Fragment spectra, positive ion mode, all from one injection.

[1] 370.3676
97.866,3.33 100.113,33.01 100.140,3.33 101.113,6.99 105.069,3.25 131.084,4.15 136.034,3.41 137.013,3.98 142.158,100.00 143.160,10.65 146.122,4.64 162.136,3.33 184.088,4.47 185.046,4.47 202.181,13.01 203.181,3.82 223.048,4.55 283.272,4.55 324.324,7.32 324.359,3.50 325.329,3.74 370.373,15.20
Ion C23H48NO2+, likely [M+H]+ of C23H47NO2; structure open. Observed at 367 s.
Possible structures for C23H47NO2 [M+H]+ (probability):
- 0.15 CCCCCCCCCCCCOC(=O)CCN(CCCC)CCCC (in silico)
- 0.85 not listed
Annotated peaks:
- 100.113 = C6H14N+
- 142.158 = C9H20N+
- 202.181 = C11H24NO2+ (C12H24 lost)
- 324.324 = C21H42NO+ (C2H6O lost)
- 370.373 = C23H48NO2+ precursor

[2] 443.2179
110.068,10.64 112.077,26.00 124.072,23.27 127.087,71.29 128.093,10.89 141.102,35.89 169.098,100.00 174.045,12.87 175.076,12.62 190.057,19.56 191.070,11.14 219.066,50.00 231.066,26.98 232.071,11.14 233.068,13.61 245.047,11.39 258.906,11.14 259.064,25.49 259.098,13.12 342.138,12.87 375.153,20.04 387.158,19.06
[M+H]+ of C24H30N2O6; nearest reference Cc1c(C)c2c(OCC(=O)N3CCC(C(N)=O)CC3)cc3c(c2oc1=O)CCC(C)(C)O3, or a close isomer. (Coumarins and derivatives). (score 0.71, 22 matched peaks). Observed at 274 s.
Annotated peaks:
- 112.077 = C6H10NO+
- 127.087 = C6H11N2O+
- 141.102 = C7H13N2O+
- 169.098 = C8H13N2O2+
- 175.076 = C11H11O2+
- 191.070 = C11H11O3+
- 219.066 = C12H11O4+
- 231.066 = C13H11O4+
- 259.098 = C15H15O4+ (C9H16N2O2 lost)
- 387.158 = C20H23N2O6+ (C4H8 lost)

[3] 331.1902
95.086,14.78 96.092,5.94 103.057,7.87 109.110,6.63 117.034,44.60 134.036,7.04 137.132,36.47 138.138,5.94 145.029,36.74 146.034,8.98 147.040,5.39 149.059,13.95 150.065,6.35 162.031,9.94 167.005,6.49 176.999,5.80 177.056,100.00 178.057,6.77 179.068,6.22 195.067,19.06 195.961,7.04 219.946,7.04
Ion C20H27O4+, likely [M+H]+ of C20H26O4; structure open. Observed at 382 s.
Possible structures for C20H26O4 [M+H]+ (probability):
- 0.22 COc1cc(C=CC(=O)OC2CC3CCC2(C)C3(C)C)ccc1O
- 0.09 COc1ccc(C=CC(=O)OC2CC3CCC2(C)C3(C)C)cc1O
- 0.69 not listed
Annotated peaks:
- 95.086 = C7H11+
- 117.034 = C8H5O+
- 137.132 = C10H17+ (C10H10O4 lost)
- 145.029 = C9H5O2+ (C11H22O2 lost)
- 149.059 = C9H9O2+ (C11H18O2 lost)
- 177.056 = C10H9O3+ (C10H18O lost)
- 195.067 = C10H11O4+ (C10H16 lost)

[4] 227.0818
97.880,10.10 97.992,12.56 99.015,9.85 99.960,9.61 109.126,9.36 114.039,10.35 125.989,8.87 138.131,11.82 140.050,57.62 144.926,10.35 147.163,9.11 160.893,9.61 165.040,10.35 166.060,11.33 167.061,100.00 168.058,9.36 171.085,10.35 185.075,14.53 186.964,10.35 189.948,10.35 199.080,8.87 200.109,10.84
Ion C13H11N2O2+, likely [M+H]+ of C13H10N2O2; structure open. Likely class: Indoles and derivatives. Observed at 233 s.
Possible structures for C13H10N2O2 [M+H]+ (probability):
- 0.46 methyl 9H-pyrido[3,4-b]indole-3-carboxylate, COC(=O)c1cc2c(cn1)[nH]c1ccccc12
- 0.12 COC(=O)c1nccc2c1[nH]c1ccccc12
- 0.42 not listed
Annotated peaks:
- 140.050 = C10H6N+ (C3H5NO2 lost)
- 167.061 = C11H7N2+ (C2H4O2 lost)

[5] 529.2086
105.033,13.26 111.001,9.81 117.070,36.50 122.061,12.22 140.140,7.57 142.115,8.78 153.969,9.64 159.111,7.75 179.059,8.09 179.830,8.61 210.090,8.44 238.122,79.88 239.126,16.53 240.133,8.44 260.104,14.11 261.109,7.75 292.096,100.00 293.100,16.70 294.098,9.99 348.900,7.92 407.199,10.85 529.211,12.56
Asperphenamate, O=C(NC(COC(=O)C(Cc1ccccc1)NC(=O)c1ccccc1)Cc1ccccc1)c1ccccc1; C32H30N2O4, [M+Na]+. No standard was run. Likely class: Carboxylic acids and derivatives. Observed at 351 s.
Possible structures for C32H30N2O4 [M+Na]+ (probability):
- 0.92 Asperphenamate, O=C(NC(COC(=O)C(Cc1ccccc1)NC(=O)c1ccccc1)Cc1ccccc1)c1ccccc1
- 0.08 not listed
Annotated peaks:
- 117.070 = C9H9+
- 122.061 = C7H8NO+ (*NC(=O)c1ccccc1)
- 260.104 = C16H15NNaO+
- 261.109 = C13H18NaO4+
- 529.211 = C32H30N2NaO4+ precursor

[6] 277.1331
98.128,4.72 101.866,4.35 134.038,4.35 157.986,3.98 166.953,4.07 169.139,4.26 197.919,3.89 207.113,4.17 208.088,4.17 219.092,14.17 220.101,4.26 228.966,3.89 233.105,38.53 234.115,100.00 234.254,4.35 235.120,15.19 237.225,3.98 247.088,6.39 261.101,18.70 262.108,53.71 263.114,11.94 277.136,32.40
The ion is C18H17N2O+. Observed at 218 s.
Annotated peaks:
- 219.092 = C15H11N2+ (C3H6O lost)
- 233.105 = C16H13N2+ (C2H4O lost)
- 247.088 = C16H11N2O+ (C2H6 lost)
- 261.101 = C17H13N2O+ (CH4 lost)
- 277.136 = C18H17N2O+ precursor

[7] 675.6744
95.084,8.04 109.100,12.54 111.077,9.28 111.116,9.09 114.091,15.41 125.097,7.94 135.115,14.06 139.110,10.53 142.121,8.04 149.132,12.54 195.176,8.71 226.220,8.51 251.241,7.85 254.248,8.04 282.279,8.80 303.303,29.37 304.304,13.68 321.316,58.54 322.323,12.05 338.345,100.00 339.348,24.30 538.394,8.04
The ion is C44H87N2O2+. Likely class: Fatty Acyls. Observed at 499 s.
Annotated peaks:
- 109.100 = C8H13+
- 111.116 = C8H15+
- 114.091 = C6H12NO+
- 125.097 = C8H13O+
- 139.110 = C9H15O+
- 142.121 = C8H16NO+
- 149.132 = C11H17+
- 195.176 = C13H23O+
- 254.248 = C16H32NO+
- 282.279 = C18H36NO+
- 321.316 = C22H41O+
- 338.345 = C22H44NO+

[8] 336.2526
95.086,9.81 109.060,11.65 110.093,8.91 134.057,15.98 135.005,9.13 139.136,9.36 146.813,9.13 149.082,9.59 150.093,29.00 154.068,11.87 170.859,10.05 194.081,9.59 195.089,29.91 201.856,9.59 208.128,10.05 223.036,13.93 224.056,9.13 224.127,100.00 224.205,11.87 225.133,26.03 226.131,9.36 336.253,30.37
The ion is C20H34NO3+. Observed at 426 s.
Annotated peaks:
- 95.086 = C7H11+
- 150.093 = C9H12NO+ (C11H22O2 lost)
- 194.081 = C10H12NO3+ (C10H22 lost)
- 224.127 = C12H18NO3+ (C8H16 lost)
- 336.253 = C20H34NO3+ precursor

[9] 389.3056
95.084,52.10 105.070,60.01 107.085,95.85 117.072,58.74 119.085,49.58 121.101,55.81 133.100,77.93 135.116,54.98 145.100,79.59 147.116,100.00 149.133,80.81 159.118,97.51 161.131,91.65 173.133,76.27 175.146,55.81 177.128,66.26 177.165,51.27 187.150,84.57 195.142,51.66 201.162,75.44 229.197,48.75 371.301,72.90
The ion is C25H41O3+. Likely class: Steroids and steroid derivatives. Observed at 379 s.
Annotated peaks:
- 105.070 = C8H9+
- 107.085 = C8H11+
- 117.072 = C9H9+
- 119.085 = C9H11+
- 121.101 = C9H13+
- 133.100 = C10H13+
- 135.116 = C10H15+
- 145.100 = C11H13+
- 147.116 = C11H15+
- 149.133 = C11H17+
- 159.118 = C12H15+
- 161.131 = C12H17+
- 173.133 = C13H17+
- 177.128 = C12H17O+
- 177.165 = C13H21+
- 187.150 = C14H19+
- 229.197 = C17H25+ (C8H16O3 lost)

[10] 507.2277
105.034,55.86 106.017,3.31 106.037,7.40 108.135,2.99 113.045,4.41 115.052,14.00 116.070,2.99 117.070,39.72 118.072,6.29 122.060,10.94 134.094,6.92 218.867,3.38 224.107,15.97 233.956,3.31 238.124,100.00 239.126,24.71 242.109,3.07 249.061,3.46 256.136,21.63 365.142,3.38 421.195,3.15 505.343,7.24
C32H30N2O4, [M+H]+: Asperphenamate or an isomer (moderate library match). O=C(NC(COC(=O)C(Cc1ccccc1)NC(=O)c1ccccc1)Cc1ccccc1)c1ccccc1. Compound class: Carboxylic acids and derivatives. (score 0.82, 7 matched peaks). Observed at 351 s.
Annotated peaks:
- 105.034 = C7H5O+
- 117.070 = C9H9+
- 122.060 = C7H8NO+
- 224.107 = C15H14NO+
- 238.124 = C16H16NO+
- 256.136 = C16H18NO2+

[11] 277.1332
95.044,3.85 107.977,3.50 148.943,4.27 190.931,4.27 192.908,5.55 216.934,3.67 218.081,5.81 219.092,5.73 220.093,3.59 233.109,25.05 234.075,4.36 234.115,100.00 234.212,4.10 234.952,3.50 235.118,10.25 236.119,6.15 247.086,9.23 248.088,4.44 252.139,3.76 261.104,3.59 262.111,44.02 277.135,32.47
The ion is C18H17N2O+. Observed at 261 s.
Annotated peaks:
- 219.092 = C15H11N2+ (C3H6O lost)
- 233.109 = C16H13N2+ (C2H4O lost)
- 247.086 = C16H11N2O+ (C2H6 lost)
- 277.135 = C18H17N2O+ precursor

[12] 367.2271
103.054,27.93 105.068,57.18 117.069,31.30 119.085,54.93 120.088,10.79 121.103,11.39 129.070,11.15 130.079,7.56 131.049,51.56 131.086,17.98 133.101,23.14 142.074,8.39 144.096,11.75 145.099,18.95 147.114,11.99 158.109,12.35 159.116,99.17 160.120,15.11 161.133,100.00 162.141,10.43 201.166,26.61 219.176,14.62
The ion is C24H31O3+. Observed at 361 s.
Annotated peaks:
- 103.054 = C8H7+
- 105.068 = C8H9+
- 117.069 = C9H9+
- 119.085 = C9H11+
- 121.103 = C9H13+
- 129.070 = C10H9+
- 131.049 = C9H7O+
- 131.086 = C10H11+
- 133.101 = C10H13+
- 159.116 = C12H15+
- 161.133 = C12H17+
- 201.166 = C15H21+ (C9H10O3 lost)
- 219.176 = C15H23O+ (C9H8O2 lost)

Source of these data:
Instrument: maXis
Preparation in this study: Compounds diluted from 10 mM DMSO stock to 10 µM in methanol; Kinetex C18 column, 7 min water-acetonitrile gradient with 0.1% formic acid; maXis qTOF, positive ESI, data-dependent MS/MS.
This injection: material: natural product library compound MLS000736760; method: Bruker maXis qTOF, positive ESI, C18 reversed phase LC-MS/MS; run type: standard
Data set: NIH Natural Products Library
